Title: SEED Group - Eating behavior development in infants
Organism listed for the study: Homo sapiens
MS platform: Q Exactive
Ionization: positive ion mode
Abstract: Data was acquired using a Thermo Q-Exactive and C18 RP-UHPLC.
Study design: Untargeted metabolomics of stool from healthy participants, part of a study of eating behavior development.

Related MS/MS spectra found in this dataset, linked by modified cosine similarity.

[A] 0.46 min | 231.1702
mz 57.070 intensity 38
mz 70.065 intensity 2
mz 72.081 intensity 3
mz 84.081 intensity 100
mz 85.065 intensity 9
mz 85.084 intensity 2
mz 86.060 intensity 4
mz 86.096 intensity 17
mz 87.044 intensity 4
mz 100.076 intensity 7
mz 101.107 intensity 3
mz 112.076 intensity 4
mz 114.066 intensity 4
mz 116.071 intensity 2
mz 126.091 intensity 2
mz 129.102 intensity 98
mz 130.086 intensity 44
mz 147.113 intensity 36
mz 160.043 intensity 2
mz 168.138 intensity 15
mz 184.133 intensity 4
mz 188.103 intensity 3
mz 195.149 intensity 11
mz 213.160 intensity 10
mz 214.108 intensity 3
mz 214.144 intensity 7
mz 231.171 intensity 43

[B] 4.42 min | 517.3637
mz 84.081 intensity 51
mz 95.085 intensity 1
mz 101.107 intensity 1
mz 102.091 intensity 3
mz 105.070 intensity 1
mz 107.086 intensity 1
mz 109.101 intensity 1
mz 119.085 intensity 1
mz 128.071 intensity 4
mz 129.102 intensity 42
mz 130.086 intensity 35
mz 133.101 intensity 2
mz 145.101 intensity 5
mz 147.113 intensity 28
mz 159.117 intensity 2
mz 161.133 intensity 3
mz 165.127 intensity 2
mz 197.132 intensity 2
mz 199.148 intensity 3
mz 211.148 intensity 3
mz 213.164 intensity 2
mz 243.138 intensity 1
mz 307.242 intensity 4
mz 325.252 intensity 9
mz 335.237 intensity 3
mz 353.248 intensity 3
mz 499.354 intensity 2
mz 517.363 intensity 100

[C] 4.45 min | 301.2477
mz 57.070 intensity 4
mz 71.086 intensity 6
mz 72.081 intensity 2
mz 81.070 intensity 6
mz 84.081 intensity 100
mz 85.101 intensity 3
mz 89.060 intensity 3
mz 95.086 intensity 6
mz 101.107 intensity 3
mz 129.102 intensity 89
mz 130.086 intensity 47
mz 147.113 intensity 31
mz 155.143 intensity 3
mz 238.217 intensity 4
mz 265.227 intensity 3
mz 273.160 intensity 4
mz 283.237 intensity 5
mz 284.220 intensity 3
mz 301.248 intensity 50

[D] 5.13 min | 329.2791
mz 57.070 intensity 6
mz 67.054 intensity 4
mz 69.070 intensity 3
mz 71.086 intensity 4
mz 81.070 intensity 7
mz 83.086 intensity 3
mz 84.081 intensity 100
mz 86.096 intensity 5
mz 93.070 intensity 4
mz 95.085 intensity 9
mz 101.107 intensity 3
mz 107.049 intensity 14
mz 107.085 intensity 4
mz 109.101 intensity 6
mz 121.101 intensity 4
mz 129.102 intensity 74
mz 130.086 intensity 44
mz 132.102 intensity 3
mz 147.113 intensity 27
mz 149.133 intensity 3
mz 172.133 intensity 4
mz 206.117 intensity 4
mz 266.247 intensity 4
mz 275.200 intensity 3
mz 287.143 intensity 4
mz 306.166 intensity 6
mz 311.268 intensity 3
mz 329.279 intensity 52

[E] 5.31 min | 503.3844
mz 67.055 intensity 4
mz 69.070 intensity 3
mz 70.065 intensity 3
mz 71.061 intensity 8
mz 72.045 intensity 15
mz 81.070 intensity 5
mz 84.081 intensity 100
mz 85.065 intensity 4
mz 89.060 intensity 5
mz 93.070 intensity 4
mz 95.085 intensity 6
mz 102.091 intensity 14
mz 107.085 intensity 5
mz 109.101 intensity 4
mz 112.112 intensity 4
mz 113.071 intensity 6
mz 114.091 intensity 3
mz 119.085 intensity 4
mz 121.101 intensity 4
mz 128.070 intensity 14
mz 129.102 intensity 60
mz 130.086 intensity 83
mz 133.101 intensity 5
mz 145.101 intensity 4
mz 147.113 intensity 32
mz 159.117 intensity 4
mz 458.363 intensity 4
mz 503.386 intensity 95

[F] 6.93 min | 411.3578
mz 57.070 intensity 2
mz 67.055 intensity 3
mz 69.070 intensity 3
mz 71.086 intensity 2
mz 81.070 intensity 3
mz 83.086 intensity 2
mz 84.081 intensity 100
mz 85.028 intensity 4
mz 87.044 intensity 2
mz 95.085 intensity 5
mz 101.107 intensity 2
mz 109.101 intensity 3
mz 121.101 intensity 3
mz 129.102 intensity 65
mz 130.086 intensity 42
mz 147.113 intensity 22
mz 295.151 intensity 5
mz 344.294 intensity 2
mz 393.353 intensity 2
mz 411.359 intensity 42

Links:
F vs C: delta m/z 110.110, +C8H14
D vs C: delta m/z 28.031, +C2H4
C vs A: delta m/z 70.077, +C5H10
B vs C: delta m/z 216.116, +C14H16O2
E vs C: delta m/z 202.137, +C14H18O

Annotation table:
C: Lys-C10:0, C16H32N2O3, [M+H]+, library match (level 2). SMILES CCCCCCCCCC(=O)NC(CCCCN)C(=O)O The isomer C10:0 N-Acyl Lysine (CCCCCCCCCC(=O)NCCCCC(N)C(=O)O) fits about as well.
F: Ion C24H47N2O3+, likely [M+H]+ of C24H46N2O3; structure open.
D: Ion C18H37N2O3+, likely [M+H]+ of C18H36N2O3; structure open.
A: Ion C11H23N2O3+, likely [M+H]+ of C11H22N2O3; structure open. (p = 0.98)
B: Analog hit: Lys-CDCA | CC(CCC(=O)NC(CCCCN)C(=O)O)C1CCC2C3C(O)CC4CC(O)CCC4(C)C3CCC12C | [M+H]+ | delta -4.0313 | -H4. Formula C30H48N2O5, [M+H]+. Suggests four fewer hydrogens (two more double bonds or rings). Treat the relationship as a lead only.
E: The ion is C30H51N2O4+. (p = 0.92)
